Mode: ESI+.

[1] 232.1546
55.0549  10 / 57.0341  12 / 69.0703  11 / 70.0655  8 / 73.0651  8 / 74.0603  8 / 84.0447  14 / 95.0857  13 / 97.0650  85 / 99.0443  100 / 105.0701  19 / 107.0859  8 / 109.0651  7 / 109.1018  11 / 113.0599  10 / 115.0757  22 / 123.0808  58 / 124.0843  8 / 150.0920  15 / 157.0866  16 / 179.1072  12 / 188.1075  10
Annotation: Ion formula C11H22NO4+; adduct and structure open. Elutes at 3.0 min.
Peak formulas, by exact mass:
  m/z 55.0549 C4H7+
  m/z 57.0341 C3H5O+
  m/z 69.0703 C5H9+
  m/z 73.0651 C4H9O+
  m/z 95.0857 C7H11+
  m/z 97.0650 C6H9O+
  m/z 99.0443 C5H7O2+
  m/z 105.0701 C8H9+
  m/z 107.0859 C8H11+
  m/z 109.0651 C7H9O+
  m/z 109.1018 C8H13+
  m/z 113.0599 C6H9O2+
  m/z 115.0757 C6H11O2+
  m/z 150.0920 C9H12NO+ (C2H10O3 lost)
  m/z 157.0866 C8H13O3+ (C3H9NO lost)
  m/z 179.1072 C11H15O2+ (2 H2O + NH3 lost)

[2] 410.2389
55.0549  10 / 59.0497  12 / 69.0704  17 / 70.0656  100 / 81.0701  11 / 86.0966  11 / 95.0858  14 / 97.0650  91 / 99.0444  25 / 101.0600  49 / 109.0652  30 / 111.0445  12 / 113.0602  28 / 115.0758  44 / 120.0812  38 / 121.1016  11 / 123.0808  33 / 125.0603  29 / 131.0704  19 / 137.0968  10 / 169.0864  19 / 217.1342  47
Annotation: Ion formula C18H36NO9+; adduct and structure open. Elutes at 3.0 min.
Peak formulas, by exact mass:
  m/z 55.0549 C4H7+
  m/z 59.0497 C3H7O+
  m/z 69.0704 C5H9+
  m/z 81.0701 C6H9+
  m/z 95.0858 C7H11+
  m/z 97.0650 C6H9O+
  m/z 99.0444 C5H7O2+
  m/z 101.0600 C5H9O2+
  m/z 109.0652 C7H9O+
  m/z 111.0445 C6H7O2+
  m/z 113.0602 C6H9O2+
  m/z 115.0758 C6H11O2+
  m/z 121.1016 C9H13+
  m/z 125.0603 C7H9O2+
  m/z 131.0704 C6H11O3+
  m/z 137.0968 C9H13O+
  m/z 169.0864 C9H13O3+

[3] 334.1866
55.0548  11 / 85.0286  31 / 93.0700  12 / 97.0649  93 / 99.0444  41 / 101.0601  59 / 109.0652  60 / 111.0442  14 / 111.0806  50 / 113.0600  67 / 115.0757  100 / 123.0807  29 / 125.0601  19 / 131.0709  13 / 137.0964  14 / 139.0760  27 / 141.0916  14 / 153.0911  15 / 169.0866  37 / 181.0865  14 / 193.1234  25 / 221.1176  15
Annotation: Ion formula C15H28NO7+; adduct and structure open. Elutes at 3.0 min.
Peak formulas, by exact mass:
  m/z 55.0548 C4H7+
  m/z 85.0286 C4H5O2+
  m/z 93.0700 C7H9+
  m/z 97.0649 C6H9O+
  m/z 99.0444 C5H7O2+
  m/z 101.0601 C5H9O2+
  m/z 109.0652 C7H9O+
  m/z 111.0442 C6H7O2+
  m/z 111.0806 C7H11O+
  m/z 113.0600 C6H9O2+
  m/z 115.0757 C6H11O2+
  m/z 125.0601 C7H9O2+
  m/z 131.0709 C6H11O3+
  m/z 137.0964 C9H13O+
  m/z 139.0760 C8H11O2+
  m/z 141.0916 C8H13O2+
  m/z 153.0911 C9H13O2+
  m/z 169.0866 C9H13O3+
  m/z 181.0865 C10H13O3+
  m/z 193.1234 C12H17O2+
  m/z 221.1176 C13H17O3+

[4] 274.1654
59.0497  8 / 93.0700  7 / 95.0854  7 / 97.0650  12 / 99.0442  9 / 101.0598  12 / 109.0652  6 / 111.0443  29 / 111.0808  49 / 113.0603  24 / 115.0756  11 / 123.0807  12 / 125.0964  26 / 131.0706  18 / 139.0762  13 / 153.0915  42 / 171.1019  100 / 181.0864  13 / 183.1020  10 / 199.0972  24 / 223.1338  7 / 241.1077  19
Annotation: Ion C13H24NO5+, likely [M+NH4]+ of C13H20O5; structure open. Elutes at 3.0 min.
Peak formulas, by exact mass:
  m/z 59.0497 C3H7O+
  m/z 93.0700 C7H9+
  m/z 95.0854 C7H11+
  m/z 97.0650 C6H9O+
  m/z 99.0442 C5H7O2+
  m/z 101.0598 C5H9O2+
  m/z 109.0652 C7H9O+
  m/z 111.0443 C6H7O2+
  m/z 111.0808 C7H11O+
  m/z 113.0603 C6H9O2+
  m/z 115.0756 C6H11O2+
  m/z 125.0964 C8H13O+
  m/z 131.0706 C6H11O3+
  m/z 139.0762 C8H11O2+
  m/z 153.0915 C9H13O2+
  m/z 171.1019 C9H15O3+
  m/z 181.0864 C10H13O3+ (C3H11NO2 lost)
  m/z 183.1020 C10H15O3+ (C3H9NO2 lost)
  m/z 199.0972 C10H15O4+ (C3H9NO lost)

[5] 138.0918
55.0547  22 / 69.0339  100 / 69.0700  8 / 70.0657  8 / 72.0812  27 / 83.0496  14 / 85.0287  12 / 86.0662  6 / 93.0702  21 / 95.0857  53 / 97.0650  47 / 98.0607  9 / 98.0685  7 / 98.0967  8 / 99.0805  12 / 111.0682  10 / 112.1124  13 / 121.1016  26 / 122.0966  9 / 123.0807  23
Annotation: Ion formula C8H12NO+; adduct and structure open. Elutes at 3.0 min.
Peak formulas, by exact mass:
  m/z 55.0547 C4H7+ (C4H5NO lost)
  m/z 69.0339 C4H5O+ (C4H7N lost)
  m/z 69.0700 C5H9+ (C3H3NO lost)
  m/z 70.0657 C4H8N+ (C4H4O lost)
  m/z 72.0812 C4H10N+ (C4H2O lost)
  m/z 83.0496 C5H7O+ (C3H5N lost)
  m/z 93.0702 C7H9+ (CH3NO lost)
  m/z 95.0857 C7H11+ (HNCO lost)
  m/z 97.0650 C6H9O+ (C2H3N lost)
  m/z 98.0607 C5H8NO+ (C3H4 lost)
  m/z 99.0805 C6H11O+ (C2HN lost)

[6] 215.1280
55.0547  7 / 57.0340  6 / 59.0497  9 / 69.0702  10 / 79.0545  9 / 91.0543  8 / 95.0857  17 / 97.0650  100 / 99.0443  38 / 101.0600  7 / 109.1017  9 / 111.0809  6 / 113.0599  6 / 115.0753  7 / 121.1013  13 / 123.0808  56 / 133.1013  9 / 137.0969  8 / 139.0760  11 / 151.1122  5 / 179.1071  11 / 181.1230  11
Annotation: Ion formula C11H19O4+; adduct and structure open. Elutes at 3.1 min.
Peak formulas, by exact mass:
  m/z 55.0547 C4H7+
  m/z 57.0340 C3H5O+
  m/z 59.0497 C3H7O+
  m/z 69.0702 C5H9+
  m/z 79.0545 C6H7+
  m/z 91.0543 C7H7+
  m/z 95.0857 C7H11+
  m/z 97.0650 C6H9O+
  m/z 99.0443 C5H7O2+
  m/z 101.0600 C5H9O2+
  m/z 109.1017 C8H13+
  m/z 111.0809 C7H11O+
  m/z 113.0599 C6H9O2+
  m/z 115.0753 C6H11O2+
  m/z 121.1013 C9H13+ (C2H6O4 lost)
  m/z 133.1013 C10H13+ (CH6O4 lost)
  m/z 137.0969 C9H13O+ (C2H6O3 lost)
  m/z 139.0760 C8H11O2+ (C3H8O2 lost)
  m/z 151.1122 C10H15O+ (CH2O2 + H2O lost)
  m/z 179.1071 C11H15O2+ (2 H2O lost)

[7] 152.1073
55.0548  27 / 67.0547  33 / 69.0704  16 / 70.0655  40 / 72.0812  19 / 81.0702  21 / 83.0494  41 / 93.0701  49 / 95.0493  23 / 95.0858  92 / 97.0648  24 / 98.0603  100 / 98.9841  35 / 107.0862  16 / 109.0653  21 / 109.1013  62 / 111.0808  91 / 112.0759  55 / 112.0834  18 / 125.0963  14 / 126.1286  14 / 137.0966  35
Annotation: Ion formula C9H14NO+; adduct and structure open. Elutes at 3.1 min.
Peak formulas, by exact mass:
  m/z 55.0548 C4H7+ (C5H7NO lost)
  m/z 67.0547 C5H7+ (C4H7NO lost)
  m/z 69.0704 C5H9+ (C4H5NO lost)
  m/z 70.0655 C4H8N+ (C5H6O lost)
  m/z 72.0812 C4H10N+ (C5H4O lost)
  m/z 81.0702 C6H9+ (C3H5NO lost)
  m/z 83.0494 C5H7O+ (C4H7N lost)
  m/z 93.0701 C7H9+ (C2H5NO lost)
  m/z 95.0493 C6H7O+ (C3H7N lost)
  m/z 95.0858 C7H11+ (C2H3NO lost)
  m/z 97.0648 C6H9O+ (C3H5N lost)
  m/z 98.0603 C5H8NO+ (C4H6 lost)
  m/z 107.0862 C8H11+ (CH3NO lost)
  m/z 109.0653 C7H9O+ (C2H5N lost)
  m/z 109.1013 C8H13+ (HNCO lost)
  m/z 111.0808 C7H11O+ (C2H3N lost)
  m/z 112.0759 C6H10NO+ (C3H4 lost)
  m/z 125.0963 C8H13O+ (HCN lost)

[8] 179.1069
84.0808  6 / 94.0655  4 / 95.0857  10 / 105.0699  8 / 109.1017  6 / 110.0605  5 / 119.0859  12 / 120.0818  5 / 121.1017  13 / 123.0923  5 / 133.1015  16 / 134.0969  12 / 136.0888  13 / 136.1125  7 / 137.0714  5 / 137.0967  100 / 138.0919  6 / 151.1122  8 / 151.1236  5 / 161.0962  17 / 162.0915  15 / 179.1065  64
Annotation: Ion formula C11H15O2+; adduct and structure open. Elutes at 3.1 min.
Peak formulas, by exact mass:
  m/z 95.0857 C7H11+ (C4H4O2 lost)
  m/z 105.0699 C8H9+ (C3H6O2 lost)
  m/z 109.1017 C8H13+ (C3H2O2 lost)
  m/z 119.0859 C9H11+ (C2H4O2 lost)
  m/z 121.1017 C9H13+ (C2H2O2 lost)
  m/z 133.1015 C10H13+ (CH2O2 lost)
  m/z 136.0888 C9H12O+•
  m/z 137.0967 C9H13O+ (C2H2O lost)
  m/z 151.1122 C10H15O+ (CO lost)
  m/z 161.0962 C11H13O+ (H2O lost)
  m/z 179.1065 C11H15O2+ (precursor)

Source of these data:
Species: Homo sapiens
MS platform: Q Exactive
Preparation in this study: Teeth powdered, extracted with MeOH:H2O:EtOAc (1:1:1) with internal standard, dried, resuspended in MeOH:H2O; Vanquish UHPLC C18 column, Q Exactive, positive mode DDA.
Material: tooth crown (enamel and dentin)
Method: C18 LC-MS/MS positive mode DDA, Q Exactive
Treatment: peroxymonosulfate bleaching
Study: phase 3 300 human teeth samples
Repository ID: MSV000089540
